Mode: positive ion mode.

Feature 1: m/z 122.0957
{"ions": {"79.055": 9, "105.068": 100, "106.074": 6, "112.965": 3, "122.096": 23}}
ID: Composition C8H12N+; not identified further. Class: Benzene and substituted derivatives. Confidence 1.00. Retention time: 4.3 min.
Peak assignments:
- 79.055 C6H7+ (loss of C2H5N)
- 105.068 C8H9+ (loss of NH3)
- 122.096 C8H12N+ precursor

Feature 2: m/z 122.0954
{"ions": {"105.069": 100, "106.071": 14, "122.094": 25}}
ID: Composition C8H12N+; not identified further. Confidence 1.00. Retention time: 3.7 min.
Peak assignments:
- 105.069 C8H9+ (loss of NH3)

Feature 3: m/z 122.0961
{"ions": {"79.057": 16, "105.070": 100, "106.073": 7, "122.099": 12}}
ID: Composition C8H12N+; not identified further. Confidence 1.00. Retention time: 6.8 min.
Peak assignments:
- 105.070 C8H9+ (loss of NH3)

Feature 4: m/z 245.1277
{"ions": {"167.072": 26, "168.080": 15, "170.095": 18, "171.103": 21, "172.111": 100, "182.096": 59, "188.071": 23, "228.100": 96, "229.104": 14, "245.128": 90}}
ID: Composition C14H17N2O2+; not identified further. Confidence 1.00. Retention time: 2.3 min.
Peak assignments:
- 167.072 C12H9N+•
- 168.080 C12H10N+ (loss of C2H7NO2)
- 170.095 C12H12N+ (loss of C2H5NO2)
- 171.103 C12H13N+•
- 172.111 C12H14N+ (loss of C2H3NO2)
- 182.096 C13H12N+ (loss of CH5NO2)
- 188.071 C11H10NO2+ (loss of C3H7N)
- 228.100 C14H14NO2+ (loss of NH3)
- 245.128 C14H17N2O2+ precursor

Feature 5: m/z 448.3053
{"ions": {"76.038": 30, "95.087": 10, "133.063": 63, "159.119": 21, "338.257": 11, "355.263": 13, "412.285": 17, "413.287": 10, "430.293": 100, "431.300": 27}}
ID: Composition C26H42NO5+; not identified further. Class: Steroids and steroid derivatives. Confidence 0.95. Retention time: 3.3 min.
Peak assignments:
- 338.257 C24H34O+•
- 355.263 C24H35O2+ (loss of C2H7NO3)
- 412.285 C26H38NO3+ (loss of 2 H2O)
- 430.293 C26H40NO4+ (loss of H2O)
- 431.300 C26H41NO4+•
Structure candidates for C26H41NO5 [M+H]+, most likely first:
- 7-oxo-glycolithocholate, CC(CCC(=O)NCC(=O)O)C1CCC2C3C(=O)CC4CC(O)CCC4(C)C3CCC12C: 0.10
- something else: 0.90

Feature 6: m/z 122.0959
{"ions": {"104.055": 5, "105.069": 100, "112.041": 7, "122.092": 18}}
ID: Composition C8H12N+; not identified further. Confidence 1.00. Retention time: 3.0 min.
Peak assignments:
- 105.069 C8H9+ (loss of NH3)

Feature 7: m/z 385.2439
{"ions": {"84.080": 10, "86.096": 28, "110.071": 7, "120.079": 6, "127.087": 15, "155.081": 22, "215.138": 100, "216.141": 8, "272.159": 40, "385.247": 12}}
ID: Ion C18H33N4O5+, likely [M+H]+ of C18H32N4O5; structure open. Confidence 0.95. Retention time: 2.3 min.
Peak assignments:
- 84.080 C5H10N+
- 86.096 C5H12N+
- 110.071 C5H8N3+
- 127.087 C6H11N2O+
- 155.081 C7H11N2O2+
- 215.138 C10H19N2O3+
- 272.159 C12H22N3O4+
- 385.247 C18H33N4O5+ precursor
Structure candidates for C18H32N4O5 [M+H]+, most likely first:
- CCC(C)C(N)C(=O)NCC(=O)N1CCCC1C(=O)NC(C(=O)O)C(C)C (in silico): 0.11
- CC(C)CC(N)C(=O)NCC(=O)N1CCCC1C(=O)NC(C(=O)O)C(C)C (in silico): 0.11
- something else: 0.78

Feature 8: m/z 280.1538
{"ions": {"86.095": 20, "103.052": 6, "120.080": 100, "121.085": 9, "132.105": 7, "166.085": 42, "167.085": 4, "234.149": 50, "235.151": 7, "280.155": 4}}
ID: Composition C15H22NO4+; not identified further. Confidence 1.00. Retention time: 3.0 min.
Peak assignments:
- 86.095 C5H12N+
- 120.080 C8H10N+
- 166.085 C9H12NO2+
- 234.149 C14H20NO2+ (loss of CH2O2)
- 280.155 C15H22NO4+ precursor

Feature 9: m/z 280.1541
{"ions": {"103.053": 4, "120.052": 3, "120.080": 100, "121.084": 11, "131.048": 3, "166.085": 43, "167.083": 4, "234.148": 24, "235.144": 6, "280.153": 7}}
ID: Composition C15H22NO4+; not identified further. Confidence 1.00. Retention time: 3.0 min.
Peak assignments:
- 103.053 C8H7+
- 120.080 C8H10N+
- 166.085 C9H12NO2+
- 234.148 C14H20NO2+ (loss of CH2O2)
- 280.153 C15H22NO4+ precursor

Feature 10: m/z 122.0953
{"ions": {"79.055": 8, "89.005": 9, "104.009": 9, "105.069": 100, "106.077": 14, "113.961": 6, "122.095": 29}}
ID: Composition C8H12N+; not identified further. Class: Benzene and substituted derivatives. Confidence 1.00. Retention time: 5.9 min.
Peak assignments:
- 79.055 C6H7+ (loss of C2H5N)
- 105.069 C8H9+ (loss of NH3)
- 106.077 C8H10+•
- 122.095 C8H12N+ precursor

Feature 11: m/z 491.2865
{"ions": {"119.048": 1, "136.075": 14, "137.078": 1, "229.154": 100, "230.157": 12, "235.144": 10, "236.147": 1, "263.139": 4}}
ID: Composition C25H39N4O6+; not identified further. Confidence 0.99. Retention time: 2.5 min.
Peak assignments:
- 136.075 C8H10NO+
- 229.154 C11H21N2O3+
- 235.144 C13H19N2O2+
- 263.139 C14H19N2O3+

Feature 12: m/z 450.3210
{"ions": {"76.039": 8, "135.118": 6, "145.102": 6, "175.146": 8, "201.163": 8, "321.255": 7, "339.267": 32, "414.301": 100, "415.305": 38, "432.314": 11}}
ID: C26H43NO5, [M+H]+: Glycoursodeoxycholic acid or an isomer (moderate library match). CC(CCC(=O)NCC(=O)O)C1CCC2C3C(O)CC4CC(O)CCC4(C)C3CCC12C The spectrum does not separate it from Glycohyodeoxycholic acid (CC(CCC(=O)NCC(=O)O)C1CCC2C3CC(O)C4CC(O)CCC4(C)C3CCC12C). Retention time: 3.2 min.
Peak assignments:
- 201.163 C15H21+
- 321.255 C24H33+
- 339.267 C24H35O+
- 414.301 C26H40NO3+ (loss of 2 H2O)

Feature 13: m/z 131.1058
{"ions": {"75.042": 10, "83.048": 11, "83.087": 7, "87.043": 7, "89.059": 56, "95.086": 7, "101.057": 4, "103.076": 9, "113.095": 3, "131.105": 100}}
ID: Ion C7H15O2+, likely [M+H]+ of C7H14O2; structure open. Class: Fatty Acyls. Confidence 0.97. Retention time: 3.2 min.
Peak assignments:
- 83.048 C5H7O+ (loss of C2H8O)
- 87.043 C4H7O2+ (loss of C3H8)
- 95.086 C7H11+ (loss of 2 H2O)
- 103.076 C5H11O2+ (loss of C2H4)
- 113.095 C7H13O+ (loss of H2O)
- 131.105 C7H15O2+ precursor
Structure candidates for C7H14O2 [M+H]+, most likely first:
- Heptanoate, CCCCCCC(=O)O: 0.35
- 2-methylhexanoic acid, CCCCC(C)C(=O)O: 0.05
- 5-methylhexanoic acid, CC(C)CCCC(=O)O: 0.05
- CCCC(C)CC(=O)O: 0.05
- Methyl hexanoate, CCCCCC(=O)OC: 0.03
- something else: 0.47

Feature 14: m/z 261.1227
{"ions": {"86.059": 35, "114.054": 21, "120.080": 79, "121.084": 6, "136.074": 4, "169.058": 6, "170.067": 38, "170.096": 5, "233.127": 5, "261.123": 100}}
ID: Formula C14H16N2O3, ion [M+H]+. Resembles cyclo(Phe-4-Hyp) (O=C1NC(Cc2ccccc2)C(=O)N2CC(O)CC12) but not peak for peak; possibly an isomer. Alternative with the same formula: cyclo(-L-Phe-D-6-Hyp) (O=C1C(Cc2ccccc2)NC(=O)C2(O)CCCN12). Retention time: 2.3 min.
Peak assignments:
- 114.054 C5H8NO2+
- 120.080 C8H10N+
- 170.067 C7H10N2O3+•
- 233.127 C13H17N2O2+ (loss of CO)
- 261.123 C14H17N2O3+ precursor

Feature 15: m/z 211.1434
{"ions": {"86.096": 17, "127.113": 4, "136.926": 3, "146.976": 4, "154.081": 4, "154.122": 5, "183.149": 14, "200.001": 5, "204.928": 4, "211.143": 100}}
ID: Ion C11H19N2O2+, likely [M+H]+ of C11H18N2O2; structure open. Confidence 0.95. Retention time: 4.7 min.
Peak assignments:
- 86.096 C5H12N+
- 154.122 C9H16NO+ (loss of C2H3NO)
- 183.149 C10H19N2O+ (loss of CO)
- 211.143 C11H19N2O2+ precursor
Structure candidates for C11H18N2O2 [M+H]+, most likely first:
- Cyclo(proline-leucine), CC(C)CC1NC(=O)C2CCCN2C1=O: 0.34
- something else: 0.66

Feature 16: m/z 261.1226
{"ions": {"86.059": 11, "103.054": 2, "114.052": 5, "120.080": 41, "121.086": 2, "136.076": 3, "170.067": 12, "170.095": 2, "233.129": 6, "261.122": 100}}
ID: [M+H]+ of C14H16N2O3. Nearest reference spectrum cyclo(Phe-4-Hyp), O=C1NC(Cc2ccccc2)C(=O)N2CC(O)CC12; the fit is partial, so an isomer is as likely. Retention time: 2.3 min.
Peak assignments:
- 103.054 C8H7+
- 120.080 C8H10N+
- 170.067 C7H10N2O3+•
- 233.129 C13H17N2O2+ (loss of CO)
- 261.122 C14H17N2O3+ precursor

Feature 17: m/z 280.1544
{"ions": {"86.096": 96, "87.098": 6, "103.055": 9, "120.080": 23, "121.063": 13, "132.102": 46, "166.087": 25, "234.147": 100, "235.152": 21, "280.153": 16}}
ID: Composition C15H22NO4+; not identified further. Confidence 1.00. Retention time: 3.1 min.
Peak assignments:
- 86.096 C5H12N+
- 103.055 C8H7+
- 120.080 C8H10N+
- 132.102 C6H14NO2+
- 234.147 C14H20NO2+ (loss of CH2O2)
- 280.153 C15H22NO4+ precursor

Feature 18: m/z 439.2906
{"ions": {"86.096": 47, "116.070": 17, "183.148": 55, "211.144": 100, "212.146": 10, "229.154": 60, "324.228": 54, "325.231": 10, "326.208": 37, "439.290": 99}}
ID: Ion C22H39N4O5+, likely [M+H]+ of C22H38N4O5; structure open. Confidence 0.98. Retention time: 2.6 min.
Peak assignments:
- 86.096 C5H12N+
- 116.070 C5H10NO2+
- 183.148 C10H19N2O+
- 211.144 C11H19N2O2+
- 229.154 C11H21N2O3+
- 324.228 C17H30N3O3+
- 326.208 C16H28N3O4+
- 439.290 C22H39N4O5+ precursor
Structure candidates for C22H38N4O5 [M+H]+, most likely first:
- CC(C)CC(N)C(=O)N1CCCC1C(=O)NC(CC(C)C)C(=O)N1CCCC1C(=O)O (in silico): 0.07
- CCC(C)C(N)C(=O)N1CCCC1C(=O)NC(CC(C)C)C(=O)N1CCCC1C(=O)O (in silico): 0.04
- CCC(C)C(NC(=O)C1CCCN1C(=O)C(N)CC(C)C)C(=O)N1CCCC1C(=O)O (in silico): 0.03
- something else: 0.86

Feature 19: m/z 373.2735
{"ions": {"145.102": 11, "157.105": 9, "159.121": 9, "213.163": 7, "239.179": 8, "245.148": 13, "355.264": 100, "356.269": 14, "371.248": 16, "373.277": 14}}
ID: Composition C24H37O3+; not identified further. Confidence 1.00. Retention time: 3.5 min.
Peak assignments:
- 145.102 C11H13+
- 213.163 C16H21+
- 239.179 C18H23+
- 355.264 C24H35O2+ (loss of H2O)

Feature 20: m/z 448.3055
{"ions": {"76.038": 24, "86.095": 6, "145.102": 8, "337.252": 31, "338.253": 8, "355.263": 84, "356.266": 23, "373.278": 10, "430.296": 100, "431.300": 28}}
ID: Ion C26H42NO5+, likely [M+H]+ of C26H41NO5; structure open. Class: Steroids and steroid derivatives. Confidence 0.93. Retention time: 3.3 min.
Peak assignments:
- 76.038 C2H6NO2+
- 86.095 C5H12N+
- 337.252 C24H33O+
- 355.263 C24H35O2+ (loss of C2H7NO3)
- 430.296 C26H40NO4+ (loss of H2O)
Structure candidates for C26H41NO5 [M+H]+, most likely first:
- 7-oxo-glycolithocholate, CC(CCC(=O)NCC(=O)O)C1CCC2C3C(=O)CC4CC(O)CCC4(C)C3CCC12C: 0.13
- CC(CCC(=O)NCC(=O)O)C1CCC2C3CC(=O)C4CC(O)CCC4(C)C3CCC12C (in silico): 0.04
- something else: 0.83

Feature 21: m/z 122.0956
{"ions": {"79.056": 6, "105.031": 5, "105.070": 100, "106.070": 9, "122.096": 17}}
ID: Composition C8H12N+; not identified further. Class: Benzene and substituted derivatives. Confidence 1.00. Retention time: 4.8 min.
Peak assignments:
- 105.070 C8H9+ (loss of NH3)
- 122.096 C8H12N+ precursor

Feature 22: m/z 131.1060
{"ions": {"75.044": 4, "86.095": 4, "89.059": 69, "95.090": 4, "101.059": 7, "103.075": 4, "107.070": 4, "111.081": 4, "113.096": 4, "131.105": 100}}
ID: Ion C7H15O2+, likely [M+H]+ of C7H14O2; structure open. Class: Fatty Acyls. Confidence 0.96. Retention time: 3.1 min.
Peak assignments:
- 75.044 C3H7O2+ (loss of C4H8)
- 101.059 C5H9O2+ (loss of C2H6)
- 103.075 C5H11O2+ (loss of C2H4)
- 113.096 C7H13O+ (loss of H2O)
- 131.105 C7H15O2+ precursor
Structure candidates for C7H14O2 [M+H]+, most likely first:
- 2-methylhexanoic acid, CCCCC(C)C(=O)O: 0.27
- Heptanoate, CCCCCCC(=O)O: 0.18
- Methyl hexanoate, CCCCCC(=O)OC: 0.13
- 5-methylhexanoic acid, CC(C)CCCC(=O)O: 0.08
- CCCC(C)CC(=O)O: 0.08
- something else: 0.26

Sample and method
Species named by the depositors: Homo sapiens
Mass spectrometer: maXis
Study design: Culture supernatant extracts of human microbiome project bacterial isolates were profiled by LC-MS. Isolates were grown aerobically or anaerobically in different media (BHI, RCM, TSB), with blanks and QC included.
Extract: SPE, 100% methanol elution
Medium: reinforced clostridial medium
Method: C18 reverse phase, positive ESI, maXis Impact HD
Setting: anaerobic
Strain: Propionibacterium acnes HL038PA1
Material: culture supernatant
Project: HMP cultures full set
Keywords: bacteria, cultures, gut
MassIVE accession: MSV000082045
